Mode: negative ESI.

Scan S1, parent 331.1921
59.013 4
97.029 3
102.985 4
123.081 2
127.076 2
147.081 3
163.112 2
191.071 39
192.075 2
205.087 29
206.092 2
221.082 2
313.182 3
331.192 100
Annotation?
Composition C20H27O4-; not identified further. Energy setting: 27.5.
Peaks:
- 147.081 C10H11O- (C10H16O3 lost)
- 163.112 C11H15O- (C9H12O3 lost)
- 191.071 C11H11O3- (C9H16O lost)
- 205.087 C12H13O3- (C8H14O lost)
- 221.082 C12H13O4- (C8H14 lost)
- 313.182 C20H25O3- (H2O lost)
- 331.192 C20H27O4- (precursor)

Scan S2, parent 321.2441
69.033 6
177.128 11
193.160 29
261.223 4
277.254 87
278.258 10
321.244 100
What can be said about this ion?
Composition C20H33O3-; not identified further. Energy setting: 27.5.
Peaks:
- 177.128 C12H17O- (C8H16O2 lost)
- 193.160 C13H21O- (C7H12O2 lost)
- 261.223 C18H29O- (C2H4O2 lost)
- 277.254 C19H33O- (CO2 lost)
- 321.244 C20H33O3- (precursor)

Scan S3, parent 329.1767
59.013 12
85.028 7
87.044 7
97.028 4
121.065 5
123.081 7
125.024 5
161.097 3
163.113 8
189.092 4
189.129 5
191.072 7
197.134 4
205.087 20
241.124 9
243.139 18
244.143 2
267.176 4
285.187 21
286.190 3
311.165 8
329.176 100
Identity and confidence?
Composition C20H25O4-; not identified further. Energy setting: 27.5.
Peaks:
- 123.081 C8H11O-
- 125.024 C6H5O3-
- 161.097 C11H13O- (C9H12O3 lost)
- 163.113 C11H15O- (C9H10O3 lost)
- 189.092 C12H13O2- (C8H12O2 lost)
- 189.129 C13H17O- (C7H8O3 lost)
- 191.072 C11H11O3- (C9H14O lost)
- 197.134 C15H17- (C5H8O4 lost)
- 205.087 C12H13O3- (C8H12O lost)
- 241.124 C16H17O2- (C4H8O2 lost)
- 243.139 C16H19O2- (C4H6O2 lost)
- 267.176 C19H23O- (CH2O3 lost)
- 285.187 C19H25O2- (CO2 lost)
- 311.165 C20H23O3- (H2O lost)
- 329.176 C20H25O4- (precursor)

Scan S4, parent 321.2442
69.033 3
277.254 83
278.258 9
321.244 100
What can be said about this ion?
Composition C20H33O3-; not identified further. Energy setting: 27.5.
Peaks:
- 277.254 C19H33O- (CO2 lost)
- 321.244 C20H33O3- (precursor)

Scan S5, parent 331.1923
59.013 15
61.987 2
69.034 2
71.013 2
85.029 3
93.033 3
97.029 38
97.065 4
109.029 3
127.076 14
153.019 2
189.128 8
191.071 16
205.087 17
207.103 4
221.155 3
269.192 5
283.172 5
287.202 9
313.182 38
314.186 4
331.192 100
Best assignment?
Composition C20H27O4-; not identified further. Energy setting: 27.5.
Peaks:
- 153.019 C7H5O4- (C13H22 lost)
- 189.128 C13H17O- (C7H10O3 lost)
- 191.071 C11H11O3- (C9H16O lost)
- 205.087 C12H13O3- (C8H14O lost)
- 207.103 C12H15O3- (C8H12O lost)
- 221.155 C14H21O2- (C6H6O2 lost)
- 269.192 C19H25O- (CH2O3 lost)
- 283.172 C19H23O2- (CH4O2 lost)
- 287.202 C19H27O2- (CO2 lost)
- 313.182 C20H25O3- (H2O lost)
- 331.192 C20H27O4- (precursor)

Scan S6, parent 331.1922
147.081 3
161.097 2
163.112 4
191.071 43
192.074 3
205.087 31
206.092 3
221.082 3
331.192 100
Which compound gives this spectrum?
Composition C20H27O4-; not identified further. Energy setting: 27.5.
Peaks:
- 147.081 C10H11O- (C10H16O3 lost)
- 161.097 C11H13O- (C9H14O3 lost)
- 163.112 C11H15O- (C9H12O3 lost)
- 191.071 C11H11O3- (C9H16O lost)
- 205.087 C12H13O3- (C8H14O lost)
- 221.082 C12H13O4- (C8H14 lost)
- 331.192 C20H27O4- (precursor)

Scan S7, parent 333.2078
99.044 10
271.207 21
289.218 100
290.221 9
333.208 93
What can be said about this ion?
Composition C20H29O4-; not identified further. Energy setting: 27.5.
Peaks:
- 271.207 C19H27O- (CH2O3 lost)
- 289.218 C19H29O2- (CO2 lost)
- 333.208 C20H29O4- (precursor)

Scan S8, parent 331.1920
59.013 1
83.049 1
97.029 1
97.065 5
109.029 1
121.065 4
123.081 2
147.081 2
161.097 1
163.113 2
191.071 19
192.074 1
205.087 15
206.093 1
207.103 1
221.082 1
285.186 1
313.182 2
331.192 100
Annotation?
Composition C20H27O4-; not identified further. Energy setting: 27.5.
Peaks:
- 161.097 C11H13O- (C9H14O3 lost)
- 163.113 C11H15O- (C9H12O3 lost)
- 191.071 C11H11O3- (C9H16O lost)
- 205.087 C12H13O3- (C8H14O lost)
- 207.103 C12H15O3- (C8H12O lost)
- 221.082 C12H13O4- (C8H14 lost)
- 285.186 C19H25O2- (CH2O2 lost)
- 313.182 C20H25O3- (H2O lost)
- 331.192 C20H27O4- (precursor)

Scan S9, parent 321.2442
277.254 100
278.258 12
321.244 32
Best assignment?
Composition C20H33O3-; not identified further. Energy setting: 27.5.
Peaks:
- 277.254 C19H33O- (CO2 lost)
- 321.244 C20H33O3- (precursor)

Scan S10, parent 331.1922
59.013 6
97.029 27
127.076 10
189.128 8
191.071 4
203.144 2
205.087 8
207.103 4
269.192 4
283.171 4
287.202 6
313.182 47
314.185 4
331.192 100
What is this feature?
Composition C20H27O4-; not identified further. Energy setting: 27.5.
Peaks:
- 127.076 C7H11O2-
- 189.128 C13H17O- (C7H10O3 lost)
- 191.071 C11H11O3- (C9H16O lost)
- 203.144 C14H19O- (C6H8O3 lost)
- 205.087 C12H13O3- (C8H14O lost)
- 207.103 C12H15O3- (C8H12O lost)
- 269.192 C19H25O- (CH2O3 lost)
- 283.171 C19H23O2- (CH4O2 lost)
- 287.202 C19H27O2- (CO2 lost)
- 313.182 C20H25O3- (H2O lost)
- 331.192 C20H27O4- (precursor)

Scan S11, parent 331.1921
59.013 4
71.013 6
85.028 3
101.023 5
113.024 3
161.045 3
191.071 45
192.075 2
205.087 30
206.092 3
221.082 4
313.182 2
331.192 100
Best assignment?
Composition C20H27O4-; not identified further. Energy setting: 27.5.
Peaks:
- 191.071 C11H11O3- (C9H16O lost)
- 205.087 C12H13O3- (C8H14O lost)
- 221.082 C12H13O4- (C8H14 lost)
- 313.182 C20H25O3- (H2O lost)
- 331.192 C20H27O4- (precursor)

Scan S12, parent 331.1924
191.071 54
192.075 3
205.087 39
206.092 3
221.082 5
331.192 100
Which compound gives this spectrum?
Composition C20H27O4-; not identified further. Energy setting: 27.5.
Peaks:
- 191.071 C11H11O3- (C9H16O lost)
- 205.087 C12H13O3- (C8H14O lost)
- 221.082 C12H13O4- (C8H14 lost)
- 331.192 C20H27O4- (precursor)

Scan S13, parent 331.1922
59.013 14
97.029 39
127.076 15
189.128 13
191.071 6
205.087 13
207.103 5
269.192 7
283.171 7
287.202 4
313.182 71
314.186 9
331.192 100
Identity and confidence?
Composition C20H27O4-; not identified further. Energy setting: 27.5.
Peaks:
- 189.128 C13H17O- (C7H10O3 lost)
- 191.071 C11H11O3- (C9H16O lost)
- 205.087 C12H13O3- (C8H14O lost)
- 207.103 C12H15O3- (C8H12O lost)
- 269.192 C19H25O- (CH2O3 lost)
- 283.171 C19H23O2- (CH4O2 lost)
- 287.202 C19H27O2- (CO2 lost)
- 313.182 C20H25O3- (H2O lost)
- 331.192 C20H27O4- (precursor)

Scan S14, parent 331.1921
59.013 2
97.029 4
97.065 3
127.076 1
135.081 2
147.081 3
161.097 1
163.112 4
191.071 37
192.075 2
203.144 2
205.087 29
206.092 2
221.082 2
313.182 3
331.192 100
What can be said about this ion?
Composition C20H27O4-; not identified further. Energy setting: 27.5.
Peaks:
- 161.097 C11H13O- (C9H14O3 lost)
- 191.071 C11H11O3- (C9H16O lost)
- 203.144 C14H19O- (C6H8O3 lost)
- 205.087 C12H13O3- (C8H14O lost)
- 221.082 C12H13O4- (C8H14 lost)
- 313.182 C20H25O3- (H2O lost)
- 331.192 C20H27O4- (precursor)

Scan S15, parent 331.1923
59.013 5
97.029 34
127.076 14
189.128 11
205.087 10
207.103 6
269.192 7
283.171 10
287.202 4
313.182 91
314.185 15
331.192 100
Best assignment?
Composition C20H27O4-; not identified further. Energy setting: 27.5.
Peaks:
- 127.076 C7H11O2-
- 189.128 C13H17O- (C7H10O3 lost)
- 205.087 C12H13O3- (C8H14O lost)
- 207.103 C12H15O3- (C8H12O lost)
- 269.192 C19H25O- (CH2O3 lost)
- 283.171 C19H23O2- (CH4O2 lost)
- 287.202 C19H27O2- (CO2 lost)
- 313.182 C20H25O3- (H2O lost)
- 331.192 C20H27O4- (precursor)

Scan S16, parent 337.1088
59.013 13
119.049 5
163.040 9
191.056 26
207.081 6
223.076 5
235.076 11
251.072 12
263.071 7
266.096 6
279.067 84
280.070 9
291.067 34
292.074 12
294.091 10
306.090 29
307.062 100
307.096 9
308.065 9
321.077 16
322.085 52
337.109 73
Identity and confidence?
C20H17O5-; most likely C20H18O5 as [M-H]-. No structure assigned. Energy setting: 27.5.
Peaks:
- 163.040 C9H7O3- (C11H10O2 lost)
- 207.081 C15H11O- (C5H6O4 lost)
- 223.076 C15H11O2- (C5H6O3 lost)
- 235.076 C16H11O2- (C4H6O3 lost)
- 251.072 C16H11O3- (C4H6O2 lost)
- 263.071 C17H11O3- (C3H6O2 lost)
- 279.067 C17H11O4- (C3H6O lost)
- 291.067 C18H11O4- (C2H6O lost)
- 306.090 C19H14O4-•
- 307.062 C18H11O5- (C2H6 lost)
- 321.077 C19H13O5- (CH4 lost)
- 322.085 C19H14O5-•
- 337.109 C20H17O5- (precursor)

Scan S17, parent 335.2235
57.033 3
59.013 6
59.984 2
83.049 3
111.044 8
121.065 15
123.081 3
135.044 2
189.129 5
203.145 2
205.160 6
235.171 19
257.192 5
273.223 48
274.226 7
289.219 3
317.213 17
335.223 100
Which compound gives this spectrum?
Composition C20H31O4-; not identified further. Energy setting: 27.5.
Peaks:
- 189.129 C13H17O- (C7H14O3 lost)
- 203.145 C14H19O- (C6H12O3 lost)
- 205.160 C14H21O- (C6H10O3 lost)
- 235.171 C15H23O2- (C5H8O2 lost)
- 257.192 C18H25O- (C2H6O3 lost)
- 273.223 C19H29O- (CH2O3 lost)
- 289.219 C19H29O2- (CH2O2 lost)
- 317.213 C20H29O3- (H2O lost)
- 335.223 C20H31O4- (precursor)

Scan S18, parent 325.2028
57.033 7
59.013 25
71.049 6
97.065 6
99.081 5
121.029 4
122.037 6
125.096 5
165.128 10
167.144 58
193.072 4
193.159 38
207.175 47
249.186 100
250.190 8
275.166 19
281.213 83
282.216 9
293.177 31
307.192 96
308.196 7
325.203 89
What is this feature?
C18H29O5-; most likely C18H30O5 as [M-H]-. No structure assigned. Energy setting: 27.5.
Possible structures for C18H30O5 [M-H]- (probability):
- COC(=O)CCCCCCCCCCC1(O)OC(=O)C(C)=C1C, p=0.26
- 11-(2-methoxy-3,4-dimethyl-5-oxofuran-2-yl)undecanoic acid, COC1(CCCCCCCCCCC(=O)O)OC(=O)C(C)=C1C, p=0.08
- other, p=0.66
Peaks:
- 99.081 C6H11O-
- 165.128 C11H17O- (C7H12O4 lost)
- 167.144 C11H19O- (C7H10O4 lost)
- 193.159 C13H21O- (C5H8O4 lost)
- 207.175 C14H23O- (C4H6O4 lost)
- 249.186 C16H25O2- (C2H4O3 lost)
- 275.166 C17H23O3- (CH6O2 lost)
- 281.213 C17H29O3- (CO2 lost)
- 293.177 C17H25O4- (CH4O lost)
- 307.192 C18H27O4- (H2O lost)
- 325.203 C18H29O5- (precursor)

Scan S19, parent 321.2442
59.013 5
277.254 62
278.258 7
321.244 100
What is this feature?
Composition C20H33O3-; not identified further. Energy setting: 27.5.
Peaks:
- 277.254 C19H33O- (CO2 lost)
- 321.244 C20H33O3- (precursor)

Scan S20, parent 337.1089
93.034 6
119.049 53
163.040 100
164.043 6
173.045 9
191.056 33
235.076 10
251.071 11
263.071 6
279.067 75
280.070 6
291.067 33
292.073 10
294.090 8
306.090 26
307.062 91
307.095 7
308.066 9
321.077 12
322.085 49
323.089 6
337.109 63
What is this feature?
C20H17O5-; most likely C20H18O5 as [M-H]-. No structure assigned. Energy setting: 27.5.
Peaks:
- 163.040 C9H7O3- (C11H10O2 lost)
- 173.045 C7H9O5- (C13H8 lost)
- 235.076 C16H11O2- (C4H6O3 lost)
- 251.071 C16H11O3- (C4H6O2 lost)
- 279.067 C17H11O4- (C3H6O lost)
- 291.067 C18H11O4- (C2H6O lost)
- 306.090 C19H14O4-•
- 307.062 C18H11O5- (C2H6 lost)
- 321.077 C19H13O5- (CH4 lost)
- 322.085 C19H14O5-•
- 337.109 C20H17O5- (precursor)

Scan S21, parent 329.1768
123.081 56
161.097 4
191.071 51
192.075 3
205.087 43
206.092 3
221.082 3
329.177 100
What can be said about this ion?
Composition C20H25O4-; not identified further. Energy setting: 27.5.
Peaks:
- 123.081 C8H11O-
- 161.097 C11H13O- (C9H12O3 lost)
- 191.071 C11H11O3- (C9H14O lost)
- 205.087 C12H13O3- (C8H12O lost)
- 221.082 C12H13O4- (C8H12 lost)
- 329.177 C20H25O4- (precursor)

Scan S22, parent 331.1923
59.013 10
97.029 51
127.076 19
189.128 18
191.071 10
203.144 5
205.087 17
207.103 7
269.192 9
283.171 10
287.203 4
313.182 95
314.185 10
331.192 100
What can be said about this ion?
Composition C20H27O4-; not identified further. Energy setting: 27.5.
Peaks:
- 127.076 C7H11O2-
- 189.128 C13H17O- (C7H10O3 lost)
- 191.071 C11H11O3- (C9H16O lost)
- 203.144 C14H19O- (C6H8O3 lost)
- 205.087 C12H13O3- (C8H14O lost)
- 207.103 C12H15O3- (C8H12O lost)
- 269.192 C19H25O- (CH2O3 lost)
- 283.171 C19H23O2- (CH4O2 lost)
- 287.203 C19H27O2- (CO2 lost)
- 313.182 C20H25O3- (H2O lost)
- 331.192 C20H27O4- (precursor)

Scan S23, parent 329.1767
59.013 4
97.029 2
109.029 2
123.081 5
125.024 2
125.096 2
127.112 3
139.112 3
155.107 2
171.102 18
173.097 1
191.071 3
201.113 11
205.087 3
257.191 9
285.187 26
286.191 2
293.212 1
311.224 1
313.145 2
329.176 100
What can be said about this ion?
C20H25O4-; most likely C20H26O4 as [M-H]-. No structure assigned. Energy setting: 27.5.
Possible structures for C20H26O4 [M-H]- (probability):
- Carnosol, CC(C)c1cc2c(c(O)c1O)C13CCCC(C)(C)C1CC2OC3=O, p=0.22
- C=C1CC23CC1CCC2C12CCCC(C)(COC1=O)C2C3C(=O)O, p=0.12
- C=C1CCC2C(C)(C(=O)O)CCCC2(C)C1C=C1OC(=O)C=C1C, p=0.08
- other, p=0.58
Peaks:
- 125.024 C6H5O3-
- 139.112 C9H15O- (C11H10O3 lost)
- 155.107 C9H15O2- (C11H10O2 lost)
- 171.102 C9H15O3- (C11H10O lost)
- 173.097 C12H13O- (C8H12O3 lost)
- 191.071 C11H11O3- (C9H14O lost)
- 201.113 C10H17O4- (C10H8 lost)
- 205.087 C12H13O3- (C8H12O lost)
- 257.191 C18H25O- (C2O3 lost)
- 285.187 C19H25O2- (CO2 lost)
- 313.145 C19H21O4- (CH4 lost)
- 329.176 C20H25O4- (precursor)

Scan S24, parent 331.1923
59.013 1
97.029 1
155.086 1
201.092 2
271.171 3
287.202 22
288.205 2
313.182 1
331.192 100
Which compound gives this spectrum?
Composition C20H27O4-; not identified further. Energy setting: 27.5.
Peaks:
- 201.092 C13H13O2- (C7H14O2 lost)
- 271.171 C18H23O2- (C2H4O2 lost)
- 287.202 C19H27O2- (CO2 lost)
- 313.182 C20H25O3- (H2O lost)
- 331.192 C20H27O4- (precursor)

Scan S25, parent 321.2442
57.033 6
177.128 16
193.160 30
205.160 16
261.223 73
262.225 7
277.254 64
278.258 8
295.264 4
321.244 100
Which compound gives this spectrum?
Composition C20H33O3-; not identified further. Energy setting: 27.5.
Peaks:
- 177.128 C12H17O- (C8H16O2 lost)
- 193.160 C13H21O- (C7H12O2 lost)
- 205.160 C14H21O- (C6H12O2 lost)
- 261.223 C18H29O- (C2H4O2 lost)
- 277.254 C19H33O- (CO2 lost)
- 321.244 C20H33O3- (precursor)

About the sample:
Study organism: Solidago canadensis
Mass spectrometer: Q Exactive
Dataset: Reference metabolome of Solidago canadensis, several tissues, redundant spectra removed
